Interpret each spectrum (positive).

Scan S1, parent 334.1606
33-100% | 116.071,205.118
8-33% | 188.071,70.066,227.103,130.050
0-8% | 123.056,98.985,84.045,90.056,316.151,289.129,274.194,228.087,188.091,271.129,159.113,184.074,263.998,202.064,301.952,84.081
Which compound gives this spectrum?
Ion formula probably C13H24N3O7+. Elutes at 2.7 min.
Fragment ions: 70.066 C4H8N+ | 84.045 C4H6NO+ | 116.071 C5H10NO2+ | 123.056 C6H7N2O+ | 130.050 C5H8NO3+ | 188.071 C11H10NO2+ loss of C2H14N2O5 | 205.118 C8H17N2O4+ loss of C5H7NO3 | 227.103 C10H15N2O4+ loss of C3H9NO3

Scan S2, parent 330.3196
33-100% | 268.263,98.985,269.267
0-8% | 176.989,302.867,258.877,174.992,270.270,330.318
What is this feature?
Not annotated. Elutes at 3.7 min.

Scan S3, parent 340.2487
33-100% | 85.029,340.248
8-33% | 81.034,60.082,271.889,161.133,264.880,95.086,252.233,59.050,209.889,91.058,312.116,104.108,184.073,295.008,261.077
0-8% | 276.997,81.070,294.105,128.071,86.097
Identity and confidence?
CAR 12:2, C19H33NO4, [M+H]+; acylcarnitine by its class-specific fragments. Elutes at 2.6 min.
Fragment ions: 59.050 C3H7O+ | 60.082 C3H10N+ | 81.034 C5H5O+ | 81.070 C6H9+ | 85.029 C4H5O2+ | 86.097 C5H12N+ | 95.086 C7H11+ | 104.108 C5H14NO+ | 128.071 C6H10NO2+ | 161.133 C12H17+ loss of C7H17NO4 | 252.233 C16H30NO+ loss of C3H4O3 | 340.248 C19H34NO4+ (precursor)

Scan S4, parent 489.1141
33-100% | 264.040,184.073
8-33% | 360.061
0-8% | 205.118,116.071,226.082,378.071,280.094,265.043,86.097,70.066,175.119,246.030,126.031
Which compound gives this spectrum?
[M+H]+ of Citicoline (C14H26N4O11P2); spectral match. C[N+](C)(C)CCOP(=O)([O-])OP(=O)(O)OCC1OC(n2ccc(N)nc2=O)C(O)C1O. Compound class: Nucleosides, nucleotides, and analogues / Pyrimidine nucleotides. Elutes at 1.1 min.
Fragment ions: 86.097 C5H12N+ | 184.073 C5H15NO4P+ phosphocholine head group | 226.082 C9H12N3O4+ from *CC1OC(n2ccc(N)nc2=O)C(O)C1O | 280.094 C12H14N3O5+

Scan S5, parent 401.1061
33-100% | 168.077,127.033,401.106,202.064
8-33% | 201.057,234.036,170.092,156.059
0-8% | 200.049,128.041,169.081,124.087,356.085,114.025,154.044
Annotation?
Likely formula C14H20N6O4S2 ([M+H]+, ion C14H21N6O4S2+). Likely class: Carboxylic acids and derivatives. Elutes at 1.9 min.
Candidates for C14H20N6O4S2 [M+H]+, with the chance of each: ovothiol A disulfide, Cn1cnc(SSc2ncn(C)c2CC(N)C(=O)O)c1CC(N)C(=O)O, p=44% | Cn1cnc(CC(N)C(=O)O)c1SSc1c(CC(N)C(=O)O)ncn1C, p=14% | other, p=42%
Fragment ions: 127.033 C5H7N2S+ | 156.059 C6H10N3S+ | 168.077 C7H10N3O2+ | 170.092 C7H12N3O2+ | 200.049 C7H10N3O2S+ | 202.064 C7H12N3O2S+ loss of C7H9N3O2S | 234.036 C7H12N3O2S2+ loss of C7H9N3O2 | 401.106 C14H21N6O4S2+ (precursor)

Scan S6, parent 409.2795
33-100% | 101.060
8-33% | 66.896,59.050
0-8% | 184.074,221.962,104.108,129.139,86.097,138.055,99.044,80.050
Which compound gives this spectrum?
Composition C20H41O8+; not identified further. Elutes at 4.2 min.
Candidates for C20H40O8 [M+H]+, with the chance of each: CC(=O)OCC(C)OCC(C)OCC(C)OCC(C)OCC(C)OCC(C)O (in silico), p=11% | CC(=O)OC(C)COC(C)COC(C)COC(C)COC(C)COC(C)CO (in silico), p=8% | other, p=81%
Fragment ions: 59.050 C3H7O+ | 101.060 C5H9O2+

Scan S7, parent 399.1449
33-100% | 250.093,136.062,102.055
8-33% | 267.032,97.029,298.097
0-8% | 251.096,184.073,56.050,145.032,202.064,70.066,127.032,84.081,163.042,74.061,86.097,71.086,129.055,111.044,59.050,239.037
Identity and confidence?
Level 3: C15H22N6O5S | [M+H]+ | S-adenosyl-L-methionine or isomer | C1(n2cnc3c(N)ncnc32)OC(C[S+](C)CCC(N)C(=O)[O-])C(O)C1O. Class: Nucleosides, nucleotides, and analogues > 5-deoxyribonucleosides. Elutes at 1.2 min.
Fragment ions: 56.050 C3H6N+ | 74.061 C3H8NO+ | 97.029 C5H5O2+ | 102.055 C4H8NO2+ | 145.032 C6H9O2S+ | 163.042 C6H11O3S+ | 250.093 C10H12N5O3+ loss of C5H11NO2S

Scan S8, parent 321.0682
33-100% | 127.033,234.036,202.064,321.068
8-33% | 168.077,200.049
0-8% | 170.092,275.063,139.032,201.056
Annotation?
Likely formula C10H16N4O4S2 ([M+H]+, ion C10H17N4O4S2+). Likely class: Carboxylic acids and derivatives. Elutes at 1.8 min.
Candidates for C10H16N4O4S2 [M+H]+, with the chance of each: Cn1cnc(SSCC(N)C(=O)O)c1CC(N)C(=O)O (in silico), p=21% | other, p=79%
Fragment ions: 127.033 C5H7N2S+ loss of C5H10N2O4S | 168.077 C7H10N3O2+ loss of C3H7NO2S2 | 170.092 C7H12N3O2+ loss of C3H5NO2S2 | 200.049 C7H10N3O2S+ loss of C3H7NO2S | 202.064 C7H12N3O2S+ loss of C3H5NO2S | 234.036 C7H12N3O2S2+ loss of C3H5NO2 | 321.068 C10H17N4O4S2+ (precursor)

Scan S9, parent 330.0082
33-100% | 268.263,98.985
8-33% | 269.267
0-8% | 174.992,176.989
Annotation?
Unassigned. Elutes at 3.4 min.

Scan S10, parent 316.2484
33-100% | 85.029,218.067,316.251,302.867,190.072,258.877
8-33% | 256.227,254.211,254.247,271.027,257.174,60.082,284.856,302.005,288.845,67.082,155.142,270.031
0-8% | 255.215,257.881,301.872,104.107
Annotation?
acylcarnitine; CAR 10:0; C17H33NO4; [M+H]+. Branching and the place of the chain on the backbone are not determined. Elutes at 2.7 min.
Fragment ions: 60.082 C3H10N+ | 85.029 C4H5O2+ | 104.107 C5H14NO+ | 254.211 C15H28NO2+ loss of C2H6O2 | 256.227 C15H30NO2+ loss of C2H4O2 | 316.251 C17H34NO4+ (precursor)

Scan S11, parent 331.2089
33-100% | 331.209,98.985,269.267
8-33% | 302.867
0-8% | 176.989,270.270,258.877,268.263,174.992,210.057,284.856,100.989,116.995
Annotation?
Likely formula C15H32O6 ([M+Na]+, ion C15H32NaO6+). Likely class: Organooxygen compounds. This ion alone may not settle the call. Elutes at 3.6 min.

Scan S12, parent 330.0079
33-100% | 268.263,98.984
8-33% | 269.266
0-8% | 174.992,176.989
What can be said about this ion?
Unknown. Elutes at 4.2 min.

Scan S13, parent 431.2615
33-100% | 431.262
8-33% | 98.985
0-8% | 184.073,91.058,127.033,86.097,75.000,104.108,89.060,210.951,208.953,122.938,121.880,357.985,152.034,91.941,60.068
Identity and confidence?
Composition C20H40NaO8+; not identified further. This ion alone may not settle the call. Elutes at 4.0 min.
Fragment ions: 89.060 C4H9O2+ | 184.073 C9H12O4+• | 431.262 C20H40NaO8+ (precursor)

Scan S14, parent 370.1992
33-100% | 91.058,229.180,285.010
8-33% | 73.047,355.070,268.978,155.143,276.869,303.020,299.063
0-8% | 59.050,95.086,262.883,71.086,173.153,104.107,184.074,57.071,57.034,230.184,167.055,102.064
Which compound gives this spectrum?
[M+H]+ of LPE 10:0, C15H32NO7P (rule-based lipid annotation). The spectrum gives chain length, not branching or attachment site. Elutes at 3.9 min.
Fragment ions: 59.050 C3H7O+ | 71.086 C5H11+ | 95.086 C7H11+ | 155.143 C10H19O+ | 173.153 C10H21O2+ loss of C5H12NO5P | 229.180 C13H25O3+ loss of C2H8NO4P

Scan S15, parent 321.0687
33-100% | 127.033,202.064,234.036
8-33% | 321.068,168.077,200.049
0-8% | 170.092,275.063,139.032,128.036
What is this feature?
Likely formula C10H16N4O4S2 ([M+H]+, ion C10H17N4O4S2+). Likely class: Carboxylic acids and derivatives. Elutes at 2.4 min.
Candidates for C10H16N4O4S2 [M+H]+, with the chance of each: Cn1cnc(SSCC(N)C(=O)O)c1CC(N)C(=O)O (in silico), p=21% | other, p=79%
Fragment ions: 127.033 C5H7N2S+ loss of C5H10N2O4S | 168.077 C7H10N3O2+ loss of C3H7NO2S2 | 170.092 C7H12N3O2+ loss of C3H5NO2S2 | 200.049 C7H10N3O2S+ loss of C3H7NO2S | 202.064 C7H12N3O2S+ loss of C3H5NO2S | 234.036 C7H12N3O2S2+ loss of C3H5NO2 | 321.068 C10H17N4O4S2+ (precursor)

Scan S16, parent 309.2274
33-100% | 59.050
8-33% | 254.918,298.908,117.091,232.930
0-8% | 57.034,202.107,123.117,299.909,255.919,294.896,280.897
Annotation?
Likely formula C15H32O6 ([M+H]+, ion C15H33O6+). Likely class: Organooxygen compounds. Elutes at 0.6 min.
Candidates for C15H32O6 [M+H]+, with the chance of each: PPG (5), CC(O)COC(C)COC(C)COC(C)COC(C)CO, p=22% | other, p=78%
Fragment ions: 57.034 C3H5O+ | 59.050 C3H7O+ | 117.091 C6H13O2+ loss of C9H20O4

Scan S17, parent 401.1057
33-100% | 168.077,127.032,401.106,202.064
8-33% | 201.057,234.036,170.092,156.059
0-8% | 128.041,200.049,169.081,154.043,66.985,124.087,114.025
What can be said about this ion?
Likely formula C14H20N6O4S2 ([M+H]+, ion C14H21N6O4S2+). Likely class: Carboxylic acids and derivatives. Elutes at 1.5 min.
Candidates for C14H20N6O4S2 [M+H]+, with the chance of each: ovothiol A disulfide, Cn1cnc(SSc2ncn(C)c2CC(N)C(=O)O)c1CC(N)C(=O)O, p=44% | Cn1cnc(CC(N)C(=O)O)c1SSc1c(CC(N)C(=O)O)ncn1C, p=14% | other, p=42%
Fragment ions: 127.032 C5H7N2S+ | 156.059 C6H10N3S+ | 168.077 C7H10N3O2+ | 170.092 C7H12N3O2+ | 200.049 C7H10N3O2S+ | 202.064 C7H12N3O2S+ loss of C7H9N3O2S | 234.036 C7H12N3O2S2+ loss of C7H9N3O2 | 401.106 C14H21N6O4S2+ (precursor)

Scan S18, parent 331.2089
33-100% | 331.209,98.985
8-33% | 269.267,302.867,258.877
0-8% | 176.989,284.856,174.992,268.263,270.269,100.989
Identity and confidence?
Likely formula C15H32O6 ([M+Na]+, ion C15H32NaO6+). Likely class: Organooxygen compounds. This ion alone may not settle the call. Elutes at 0.1 min.

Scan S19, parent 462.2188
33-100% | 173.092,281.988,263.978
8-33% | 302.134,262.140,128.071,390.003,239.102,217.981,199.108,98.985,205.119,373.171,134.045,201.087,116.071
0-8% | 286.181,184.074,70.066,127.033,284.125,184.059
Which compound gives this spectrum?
Likely formula C18H31N5O9 ([M+H]+, ion C18H32N5O9+). Likely class: Carboxylic acids and derivatives. Elutes at 1.2 min.
Candidates for C18H31N5O9 [M+H]+, with the chance of each: Ala-gamma-Glu-meso-Dap-Ala, CC(N)C(=O)NC(CCC(=O)NC(CCCC(N)C(=O)O)C(=O)NC(C)C(=O)O)C(=O)O, p=49% | other, p=51%
Fragment ions: 70.066 C4H8N+ | 116.071 C5H10NO2+ | 128.071 C6H10NO2+ | 134.045 C4H8NO4+ | 173.092 C7H13N2O3+ | 199.108 C9H15N2O3+ | 201.087 C8H13N2O4+ | 205.119 C8H17N2O4+ | 262.140 C10H20N3O5+ | 284.125 C12H18N3O5+ loss of C6H14N2O4

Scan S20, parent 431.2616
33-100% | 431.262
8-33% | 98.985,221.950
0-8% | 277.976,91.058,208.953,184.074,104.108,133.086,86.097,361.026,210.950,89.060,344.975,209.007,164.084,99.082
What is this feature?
Composition C20H40NaO8+; not identified further. This ion alone may not settle the call. Elutes at 4.4 min.
Fragment ions: 133.086 C6H13O3+ | 184.074 C9H12O4+• | 431.262 C20H40NaO8+ (precursor)

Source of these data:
Organism or sample type: Bathymodiolus childressi
Acquired on: Q Exactive
Study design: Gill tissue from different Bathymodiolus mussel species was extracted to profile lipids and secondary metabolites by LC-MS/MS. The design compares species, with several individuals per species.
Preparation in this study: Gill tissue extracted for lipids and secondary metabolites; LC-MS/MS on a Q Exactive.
This injection: material: gill tissue
Project: Bathymodiolus comp
